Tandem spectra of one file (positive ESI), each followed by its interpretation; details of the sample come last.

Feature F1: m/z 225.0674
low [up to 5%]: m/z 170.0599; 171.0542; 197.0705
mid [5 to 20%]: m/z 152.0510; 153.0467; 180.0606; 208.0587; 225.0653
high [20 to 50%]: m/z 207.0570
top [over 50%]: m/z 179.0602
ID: [M+H]+ of C13H8N2O2: phenazine-1-carboxylic acid, O=C(O)c1cccc2nc3ccccc3nc12. Likely class: Diazanaphthalenes. (p = 0.95). Eluted at 3.3 min.
Peak formulas, by exact mass: 152.0510: C11H6N+ (C2H3NO2 lost); 170.0599: C11H8NO+ (C2HNO lost); 171.0542: C10H7N2O+ (C3H2O lost); 179.0602: C12H7N2+ (CH2O2 lost); 197.0705: C12H9N2O+ (CO lost); 207.0570: C13H7N2O+ (H2O lost); 225.0653: precursor
Possible structures for C13H8N2O2 [M+H]+ (probability): phenazine-1-carboxylic acid, O=C(O)c1cccc2nc3ccccc3nc12: 0.95; none of these: 0.05

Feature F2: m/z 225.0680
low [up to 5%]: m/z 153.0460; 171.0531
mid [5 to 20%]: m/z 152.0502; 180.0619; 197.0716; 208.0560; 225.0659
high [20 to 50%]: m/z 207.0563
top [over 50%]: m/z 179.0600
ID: [M+H]+ of C13H8N2O2: phenazine-1-carboxylic acid, O=C(O)c1cccc2nc3ccccc3nc12. (p = 0.96). Eluted at 3.4 min.
Peak formulas, by exact mass: 152.0502: C11H6N+ (C2H3NO2 lost); 179.0600: C12H7N2+ (CH2O2 lost); 197.0716: C12H9N2O+ (CO lost); 207.0563: C13H7N2O+ (H2O lost); 225.0659: precursor
Possible structures for C13H8N2O2 [M+H]+ (probability): phenazine-1-carboxylic acid, O=C(O)c1cccc2nc3ccccc3nc12: 0.96; none of these: 0.04

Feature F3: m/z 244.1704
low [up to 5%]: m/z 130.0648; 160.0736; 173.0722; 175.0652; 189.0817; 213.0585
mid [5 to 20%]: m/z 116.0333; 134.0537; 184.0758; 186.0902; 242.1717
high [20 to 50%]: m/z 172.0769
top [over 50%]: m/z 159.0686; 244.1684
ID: [M+H]+ of C16H21NO: HHQ, CCCCCCCc1cc(=O)c2ccccc2[nH]1. Likely class: Quinolines and derivatives. (p = 0.96). Eluted at 3.4 min.
Peak formulas, by exact mass: 130.0648: C9H8N+; 172.0769: C11H10NO+ (C5H12 lost); 186.0902: C12H12NO+ (C4H10 lost); 244.1684: precursor
Possible structures for C16H21NO [M+H]+ (probability): HHQ, CCCCCCCc1cc(=O)c2ccccc2[nH]1: 0.96; none of these: 0.04

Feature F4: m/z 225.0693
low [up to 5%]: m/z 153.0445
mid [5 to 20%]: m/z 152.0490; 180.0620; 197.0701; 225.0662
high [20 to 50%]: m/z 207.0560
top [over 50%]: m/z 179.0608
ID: [M+H]+ of C13H8N2O2: phenazine-1-carboxylic acid, O=C(O)c1cccc2nc3ccccc3nc12. Likely class: Diazanaphthalenes. (p = 0.96). Eluted at 3.4 min.
Peak formulas, by exact mass: 152.0490: C11H6N+ (C2H3NO2 lost); 179.0608: C12H7N2+ (CH2O2 lost); 197.0701: C12H9N2O+ (CO lost); 207.0560: C13H7N2O+ (H2O lost); 225.0662: precursor
Possible structures for C13H8N2O2 [M+H]+ (probability): phenazine-1-carboxylic acid, O=C(O)c1cccc2nc3ccccc3nc12: 0.96; none of these: 0.04

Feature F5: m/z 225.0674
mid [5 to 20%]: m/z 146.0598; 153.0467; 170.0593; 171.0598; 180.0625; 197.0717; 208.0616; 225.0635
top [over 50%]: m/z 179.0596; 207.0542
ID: [M+H]+ of C13H8N2O2: phenazine-1-carboxylic acid, O=C(O)c1cccc2nc3ccccc3nc12. Likely class: Diazanaphthalenes. (p = 0.93). Eluted at 3.5 min.
Peak formulas, by exact mass: 170.0593: C11H8NO+ (C2HNO lost); 179.0596: C12H7N2+ (CH2O2 lost); 197.0717: C12H9N2O+ (CO lost); 207.0542: C13H7N2O+ (H2O lost); 225.0635: precursor
Possible structures for C13H8N2O2 [M+H]+ (probability): phenazine-1-carboxylic acid, O=C(O)c1cccc2nc3ccccc3nc12: 0.93; none of these: 0.07

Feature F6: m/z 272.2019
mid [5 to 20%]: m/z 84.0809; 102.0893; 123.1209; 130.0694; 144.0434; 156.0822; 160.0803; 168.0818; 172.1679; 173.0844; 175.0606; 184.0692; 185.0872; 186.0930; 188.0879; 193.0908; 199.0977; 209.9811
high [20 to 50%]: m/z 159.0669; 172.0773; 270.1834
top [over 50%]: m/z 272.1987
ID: Likely formula C18H25NO ([M+H]+, ion C18H26NO+). (p = 0.91). Eluted at 3.5 min.
Peak formulas, by exact mass: 84.0809: C5H10N+; 144.0434: C9H6NO+; 156.0822: C11H10N+; 172.0773: C11H10NO+; 172.1679: C10H22NO+; 186.0930: C12H12NO+ (C6H14 lost); 272.1987: precursor
Possible structures for C18H25NO [M+H]+ (probability): 2-Nonylquinolin-4(1h)-One, CCCCCCCCCc1cc(=O)c2ccccc2[nH]1: 0.08; 3-methyl-2-octyl-1H-quinolin-4-one, CCCCCCCCc1[nH]c2ccccc2c(=O)c1C: 0.07; none of these: 0.85

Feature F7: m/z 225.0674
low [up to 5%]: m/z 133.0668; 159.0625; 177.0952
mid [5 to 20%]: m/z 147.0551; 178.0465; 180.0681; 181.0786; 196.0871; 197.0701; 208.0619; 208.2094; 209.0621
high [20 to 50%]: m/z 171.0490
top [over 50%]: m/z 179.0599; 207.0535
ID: [M+H]+ of C13H8N2O2: phenazine-1-carboxylic acid, O=C(O)c1cccc2nc3ccccc3nc12. (p = 0.92). Eluted at 3.5 min.
Peak formulas, by exact mass: 179.0599: C12H7N2+ (CH2O2 lost); 197.0701: C12H9N2O+ (CO lost); 207.0535: C13H7N2O+ (H2O lost)
Possible structures for C13H8N2O2 [M+H]+ (probability): phenazine-1-carboxylic acid, O=C(O)c1cccc2nc3ccccc3nc12: 0.92; none of these: 0.08

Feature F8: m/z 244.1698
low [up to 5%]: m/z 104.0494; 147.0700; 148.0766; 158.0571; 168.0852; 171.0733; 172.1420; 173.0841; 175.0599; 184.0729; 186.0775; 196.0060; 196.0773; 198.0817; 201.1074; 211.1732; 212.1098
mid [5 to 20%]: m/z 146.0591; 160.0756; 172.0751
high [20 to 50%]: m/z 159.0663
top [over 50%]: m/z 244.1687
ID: [M+H]+ of C16H21NO: HHQ, CCCCCCCc1cc(=O)c2ccccc2[nH]1. Likely class: Quinolines and derivatives. (p = 0.93). Eluted at 3.6 min.
Peak formulas, by exact mass: 104.0494: C7H6N+; 146.0591: C9H8NO+ (C7H14 lost); 148.0766: C9H10NO+ (C7H12 lost); 160.0756: C10H10NO+ (C6H12 lost); 172.0751: C11H10NO+ (C5H12 lost); 244.1687: precursor
Possible structures for C16H21NO [M+H]+ (probability): HHQ, CCCCCCCc1cc(=O)c2ccccc2[nH]1: 0.93; none of these: 0.07

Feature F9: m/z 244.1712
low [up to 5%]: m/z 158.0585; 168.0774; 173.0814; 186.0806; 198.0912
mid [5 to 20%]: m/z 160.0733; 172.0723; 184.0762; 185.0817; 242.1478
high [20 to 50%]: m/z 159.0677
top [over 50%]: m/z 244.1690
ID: [M+H]+ of C16H21NO: HHQ, CCCCCCCc1cc(=O)c2ccccc2[nH]1. (p = 0.95). Eluted at 3.7 min.
Peak formulas, by exact mass: 158.0585: C10H8NO+ (C6H14 lost); 244.1690: precursor
Possible structures for C16H21NO [M+H]+ (probability): HHQ, CCCCCCCc1cc(=O)c2ccccc2[nH]1: 0.95; none of these: 0.05

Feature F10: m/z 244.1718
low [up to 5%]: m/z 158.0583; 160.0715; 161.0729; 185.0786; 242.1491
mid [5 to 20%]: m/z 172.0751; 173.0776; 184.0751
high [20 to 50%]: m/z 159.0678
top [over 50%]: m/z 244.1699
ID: [M+H]+ of C16H21NO: HHQ, CCCCCCCc1cc(=O)c2ccccc2[nH]1. Likely class: Quinolines and derivatives. (p = 0.96). Eluted at 3.8 min.
Peak formulas, by exact mass: 158.0583: C10H8NO+ (C6H14 lost); 172.0751: C11H10NO+ (C5H12 lost); 244.1699: precursor
Possible structures for C16H21NO [M+H]+ (probability): HHQ, CCCCCCCc1cc(=O)c2ccccc2[nH]1: 0.96; none of these: 0.04

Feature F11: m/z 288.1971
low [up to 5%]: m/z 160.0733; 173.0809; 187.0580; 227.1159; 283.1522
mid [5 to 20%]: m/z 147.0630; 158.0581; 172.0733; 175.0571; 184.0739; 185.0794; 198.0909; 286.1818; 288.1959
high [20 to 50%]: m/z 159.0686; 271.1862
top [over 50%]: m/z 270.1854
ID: Composition C18H26NO2+; not identified further. (p = 1.00). Eluted at 3.8 min.
Peak formulas, by exact mass: 158.0581: C10H8NO+; 270.1854: C18H24NO+ (H2O lost); 288.1959: precursor

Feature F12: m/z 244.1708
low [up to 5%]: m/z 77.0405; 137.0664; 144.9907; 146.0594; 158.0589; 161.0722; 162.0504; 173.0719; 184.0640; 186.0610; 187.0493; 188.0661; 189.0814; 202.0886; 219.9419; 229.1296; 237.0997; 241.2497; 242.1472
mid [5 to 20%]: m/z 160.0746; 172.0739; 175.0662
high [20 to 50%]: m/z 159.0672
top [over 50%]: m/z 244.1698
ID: [M+H]+ of C16H21NO: HHQ, CCCCCCCc1cc(=O)c2ccccc2[nH]1. Likely class: Quinolines and derivatives. (p = 0.91). Eluted at 4.0 min.
Peak formulas, by exact mass: 77.0405: C6H5+ phenyl; 146.0594: C9H8NO+ (C7H14 lost); 158.0589: C10H8NO+ (C6H14 lost); 160.0746: C10H10NO+ (C6H12 lost); 172.0739: C11H10NO+ (C5H12 lost); 244.1698: precursor
Possible structures for C16H21NO [M+H]+ (probability): HHQ, CCCCCCCc1cc(=O)c2ccccc2[nH]1: 0.91; none of these: 0.09

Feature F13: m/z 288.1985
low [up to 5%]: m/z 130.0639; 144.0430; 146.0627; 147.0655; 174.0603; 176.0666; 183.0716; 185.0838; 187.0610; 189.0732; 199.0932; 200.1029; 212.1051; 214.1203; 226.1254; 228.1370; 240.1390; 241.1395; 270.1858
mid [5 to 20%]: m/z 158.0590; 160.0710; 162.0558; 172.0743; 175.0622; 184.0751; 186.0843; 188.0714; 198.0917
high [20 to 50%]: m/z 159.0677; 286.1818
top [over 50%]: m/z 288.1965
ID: Composition C18H26NO2+; not identified further. Likely class: Quinolines and derivatives. (p = 1.00). Eluted at 4.5 min.
Peak formulas, by exact mass: 130.0639: C9H8N+; 144.0430: C9H6NO+; 158.0590: C10H8NO+; 162.0558: C9H8NO2+; 172.0743: C11H10NO+; 188.0714: C11H10NO2+; 214.1203: C14H16NO+ (C4H10O lost); 228.1370: C15H18NO+ (C3H8O lost); 240.1390: C16H18NO+ (C2H8O lost); 270.1858: C18H24NO+ (H2O lost); 288.1965: precursor

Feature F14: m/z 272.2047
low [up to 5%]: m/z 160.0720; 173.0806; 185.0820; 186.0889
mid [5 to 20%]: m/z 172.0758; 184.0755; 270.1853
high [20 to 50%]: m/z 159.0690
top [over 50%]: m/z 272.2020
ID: Composition C18H26NO+; not identified further. May be an in-source fragment. (p = 1.00). Eluted at 4.6 min.
Peak formulas, by exact mass: 172.0758: C11H10NO+; 272.2020: precursor

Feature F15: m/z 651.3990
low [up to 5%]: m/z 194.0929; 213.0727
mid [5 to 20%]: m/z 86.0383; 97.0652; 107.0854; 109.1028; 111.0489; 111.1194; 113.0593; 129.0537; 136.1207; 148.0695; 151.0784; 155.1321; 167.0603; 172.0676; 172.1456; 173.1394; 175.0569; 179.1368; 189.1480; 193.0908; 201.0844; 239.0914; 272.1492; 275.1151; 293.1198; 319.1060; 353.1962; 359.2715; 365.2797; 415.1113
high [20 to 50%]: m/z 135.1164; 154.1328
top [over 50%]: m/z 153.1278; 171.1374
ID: Likely formula C32H58O13 ([M+H]+, ion C32H59O13+). (p = 0.95). Eluted at 4.8 min.
Peak formulas, by exact mass: 97.0652: C6H9O+; 107.0854: C8H11+; 109.1028: C8H13+; 113.0593: C6H9O2+; 129.0537: C6H9O3+; 135.1164: C10H15+; 153.1278: C10H17O+; 171.1374: C10H19O2+; 189.1480: C10H21O3+; 239.0914: C12H15O5+; 275.1151: C12H19O7+; 319.1060: C13H19O9+; 353.1962: C19H29O6+
Possible structures for C32H58O13 [M+H]+ (probability): Rha-Rha-C10-C10, CCCCCCCC(CC(=O)O)OC(=O)CC(CCCCCCC)OC1OC(C)C(O)C(O)C1OC1OC(C)C(O)C(O)C1O: 0.50; CCCCCCCC(CC(=O)O)OC(=O)CC(CCCCCCC)OC1OC(C)C(O)C(OC2OC(C)C(O)C(O)C2O)C1O: 0.08; none of these: 0.42

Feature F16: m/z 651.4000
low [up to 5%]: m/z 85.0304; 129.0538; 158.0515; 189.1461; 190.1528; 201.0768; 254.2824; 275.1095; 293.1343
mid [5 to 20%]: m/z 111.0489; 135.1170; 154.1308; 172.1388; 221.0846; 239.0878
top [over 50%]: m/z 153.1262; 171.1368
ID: Composition C32H59O13+; not identified further. (p = 1.00). Eluted at 4.8 min.
Peak formulas, by exact mass: 129.0538: C6H9O3+; 135.1170: C10H15+; 153.1262: C10H17O+; 171.1368: C10H19O2+; 201.0768: C9H13O5+; 239.0878: C19H11+; 293.1343: C23H17+

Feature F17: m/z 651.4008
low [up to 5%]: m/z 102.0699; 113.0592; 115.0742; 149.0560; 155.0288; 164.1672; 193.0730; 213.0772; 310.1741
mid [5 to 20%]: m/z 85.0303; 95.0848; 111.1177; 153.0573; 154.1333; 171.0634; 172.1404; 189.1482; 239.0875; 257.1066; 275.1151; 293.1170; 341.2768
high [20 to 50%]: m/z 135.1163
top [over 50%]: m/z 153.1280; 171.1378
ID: Likely formula C32H58O13 ([M+H]+, ion C32H59O13+). (p = 0.97). Eluted at 4.9 min.
Peak formulas, by exact mass: 85.0303: C4H5O2+; 95.0848: C7H11+; 111.1177: C8H15+; 113.0592: C6H9O2+; 115.0742: C6H11O2+; 135.1163: C10H15+; 153.1280: C10H17O+; 171.0634: C8H11O4+; 171.1378: C10H19O2+; 189.1482: C10H21O3+; 213.0772: C10H13O5+; 239.0875: C19H11+; 275.1151: C12H19O7+; 293.1170: C19H17O3+
Possible structures for C32H58O13 [M+H]+ (probability): Rha-Rha-C10-C10, CCCCCCCC(CC(=O)O)OC(=O)CC(CCCCCCC)OC1OC(C)C(O)C(O)C1OC1OC(C)C(O)C(O)C1O: 0.50; CCCCCCCC(CC(=O)O)OC(=O)CC(CCCCCCC)OC1OC(C)C(O)C(OC2OC(C)C(O)C(O)C2O)C1O: 0.08; none of these: 0.42

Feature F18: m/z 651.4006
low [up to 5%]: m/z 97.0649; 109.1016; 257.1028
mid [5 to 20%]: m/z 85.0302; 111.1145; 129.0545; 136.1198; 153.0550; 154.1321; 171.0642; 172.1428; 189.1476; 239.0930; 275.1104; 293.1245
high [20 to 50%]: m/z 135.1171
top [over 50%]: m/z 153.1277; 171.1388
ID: Composition C32H59O13+; not identified further. (p = 1.00). Eluted at 4.9 min.
Peak formulas, by exact mass: 85.0302: C4H5O2+; 97.0649: C6H9O+; 109.1016: C8H13+; 129.0545: C6H9O3+; 135.1171: C10H15+; 153.0550: C8H9O3+; 153.1277: C10H17O+; 171.0642: C8H11O4+; 171.1388: C10H19O2+; 189.1476: C10H21O3+; 239.0930: C12H15O5+; 257.1028: C12H17O6+; 275.1104: C12H19O7+; 293.1245: C12H21O8+

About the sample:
Source: Pseudomonas aeruginosa
MS platform: microTOF LC
Sample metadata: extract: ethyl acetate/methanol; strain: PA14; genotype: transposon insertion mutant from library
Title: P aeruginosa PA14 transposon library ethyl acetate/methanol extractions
Tags: proteomics
